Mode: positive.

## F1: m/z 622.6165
620.639;7
620.598;11
620.378;12
619.591;10
619.537;12
619.477;9
619.428;7
619.349;10
604.615;9
604.576;11
587.595;9
573.389;7
563.385;11
561.546;17
505.318;12
364.812;8
340.352;27
340.311;8
309.234;12
283.284;14
282.278;39 = C18H36NO+
280.294;8
266.279;10
265.942;6
265.267;23
264.270;100 = C18H34N+
254.993;15
252.267;19 = C17H34N+
250.253;10 = C17H32N+
247.047;16
211.142;11
210.972;9
208.065;8
145.097;10
133.109;13
93.075;16
Annotation: Fragments are those of a ceramide. Mass fits Cer 18:1;O2/22:0, C40H79NO3, as [M+H]+. RT = 578 s

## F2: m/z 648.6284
648.629;18 = precursor
646.788;7
646.623;19
646.550;8
645.662;9
645.583;7
645.418;8
644.611;8
632.689;7
631.635;6
613.600;10
607.068;7
590.573;9
581.588;10
560.469;7
531.546;10 = C37H71O+
521.997;8
465.005;8
355.179;12
324.295;8
283.281;13
282.277;36 = C18H36NO+
267.127;8
265.271;10
264.268;100 = C18H34N+
262.282;9
252.272;8
233.177;10
192.155;10
190.023;9
183.961;7
176.067;12
167.045;11
132.098;7
112.153;8
69.015;8
Annotation: Level 3: Cer 18:1;O2/24:1 | C42H81NO3 | [M+H]+. RT = 764 s

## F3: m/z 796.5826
794.566;15
782.561;12 = C44H81NO8P+ (CH2 lost)
780.546;11 = C44H79NO8P+ (CH4 lost)
759.569;11
751.561;11 = C44H80O7P+ (CH3NO lost)
738.485;8
735.349;13
727.555;8
726.556;25
725.552;26
655.570;14
652.526;13
649.423;10
627.593;9
627.523;9
626.508;9
623.516;9 = C38H72O4P+
615.495;9 = C39H67O5+
612.555;8 = C37H74NO5+
611.496;12
605.546;15 = C39H73O4+
599.513;8
576.506;10 = C33H71NO4P+
542.487;16
503.406;9 = C32H55O4+
493.416;8
387.285;9 = C25H39O3+
339.284;9
309.297;9
185.073;15
184.101;11
184.071;100
151.145;8
147.985;11
95.080;9
89.055;11
Annotation: Ion formula probably C45H83NO8P+. Likely class: Glycerophospholipids. RT = 599 s

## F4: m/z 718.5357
578.520;42 = C33H73NO4P+
577.517;47 = C37H69O4+
576.512;33 = C33H71NO4P+
575.501;75 = C37H67O4+
571.372;8
479.375;9 = C29H51O5+
463.256;9
431.189;9
352.255;11
313.272;9 = C19H37O3+
310.014;10
308.284;18
282.284;10
255.196;9 = C15H27O3+
241.241;9
239.235;13 = C16H31O+
222.229;8
217.131;11
216.921;8
196.138;9
186.080;10
184.072;100
180.040;10
175.157;11
173.022;10
163.146;14 = C12H19+
155.073;13
135.004;18
124.998;9 = C2H6O4P+
117.925;8
104.902;8
97.099;10
95.080;8
93.071;12
81.066;12
79.048;9
Annotation: The ion is C39H77NO8P+. Likely class: Glycerophospholipids. RT = 445 s

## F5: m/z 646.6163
644.619;14
643.601;12
630.607;12
628.605;9 = C42H78NO2+ (H2O lost)
602.624;12 = C41H80NO+ (CO2 lost)
591.408;11
582.580;11 = C37H76NO3+ (C5H4 lost)
535.969;14
515.048;13
459.291;11
457.916;10
443.319;11
441.342;11
441.290;11
423.195;10
372.380;12 = C23H50NO2+
347.178;14
331.853;12
291.117;11
288.089;10
282.278;15 = C18H36NO+
265.273;28
264.267;100 = C18H34N+
263.265;10
263.233;10
262.249;9
252.263;10
250.249;12
231.115;14
226.948;11
167.009;14
161.122;10
147.113;16
121.076;11
109.099;11
89.061;10
Annotation: Cer 18:1;O2/24:2, C42H79NO3, [M+H]+; ceramide by its class-specific fragments. RT = 669 s

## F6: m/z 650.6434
648.621;23
647.629;23
647.590;21
647.354;10
636.580;9
634.618;12
634.575;10
632.499;9
630.627;10
615.628;10
575.467;9
541.219;9
397.288;10
395.361;10
381.143;10
368.386;10 = C24H50NO+
364.349;10
300.299;9
295.273;13
284.294;9 = C18H38NO+
283.284;17
282.275;30
268.301;9 = C18H38N+
265.269;18
264.268;100 = C18H34N+
262.252;25 = C18H32N+
261.211;11
250.248;10
249.261;14
229.109;9
184.168;9 = C11H22NO+
179.147;14
164.063;10
121.113;11
112.109;9
51.937;11
Annotation: ceramide; Cer 18:1;O2/24:0; C42H83NO3; [M+H]+. RT = 621 s

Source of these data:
Acquired on: maXis
Sample metadata: run type: blank
Data set: 3D WinCF Tubes
Keywords: cystic fibrosis
Accession: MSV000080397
